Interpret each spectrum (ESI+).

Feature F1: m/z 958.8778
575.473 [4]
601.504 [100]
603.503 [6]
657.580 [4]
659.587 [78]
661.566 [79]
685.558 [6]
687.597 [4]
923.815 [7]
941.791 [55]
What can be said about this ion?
Ion formula C61H116NO6+; adduct and structure open. Eluted at 1762 s.
Peak formulas, by exact mass: m/z 661.566 C41H75NO5+•; m/z 659.587 C42H77NO4+•; m/z 657.580 C43H77O4+; m/z 601.504 C38H67NO4+•

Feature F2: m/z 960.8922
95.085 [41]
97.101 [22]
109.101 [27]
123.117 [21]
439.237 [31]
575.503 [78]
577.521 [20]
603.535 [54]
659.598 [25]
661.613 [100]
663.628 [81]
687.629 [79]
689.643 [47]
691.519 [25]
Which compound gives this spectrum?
Ion formula C61H118NO6+; adduct and structure open. Class: Glycerolipids. Eluted at 1813 s.
Peak formulas, by exact mass: m/z 689.643 C45H85O4+; m/z 687.629 C45H83O4+; m/z 663.628 C43H83O4+; m/z 661.613 C43H81O4+; m/z 659.598 C43H79O4+; m/z 603.535 C39H71O4+; m/z 577.521 C37H69O4+; m/z 575.503 C37H67O4+; m/z 123.117 C9H15+; m/z 109.101 C8H13+; m/z 97.101 C7H13+; m/z 95.085 C7H11+

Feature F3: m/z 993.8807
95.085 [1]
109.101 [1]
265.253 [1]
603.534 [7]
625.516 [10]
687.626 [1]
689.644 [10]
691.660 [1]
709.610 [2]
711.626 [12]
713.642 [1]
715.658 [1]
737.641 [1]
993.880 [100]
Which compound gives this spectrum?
Best ion formula, uncertain: C63H118NaO6+. Eluted at 1849 s.
Peak formulas, by exact mass: m/z 993.880 precursor; m/z 737.641 C47H86NaO4+; m/z 709.610 C45H82NaO4+; m/z 691.660 C45H87O4+; m/z 625.516 C39H70NaO4+; m/z 603.534 C39H71O4+; m/z 265.253 C18H33O+; m/z 109.101 C8H13+; m/z 95.085 C7H11+

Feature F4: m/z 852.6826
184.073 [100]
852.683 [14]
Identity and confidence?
Ion C50H95NO7P+, likely [M+H]+ of C50H94NO7P; structure open. Eluted at 1452 s.
Peak formulas, by exact mass: m/z 852.683 precursor; m/z 184.073 C5H15NO4P+

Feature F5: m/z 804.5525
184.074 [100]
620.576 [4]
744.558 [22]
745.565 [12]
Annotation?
Lipid: PC 38:7 (C46H78NO8P, [M+H]+). Eluted at 1006 s.
Peak formulas, by exact mass: m/z 184.074 C5H15NO4P+

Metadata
Instrument: LTQ Velos ETD
Method: LC-MS/MS lipidomics positive mode
Run type: pooled QC
Data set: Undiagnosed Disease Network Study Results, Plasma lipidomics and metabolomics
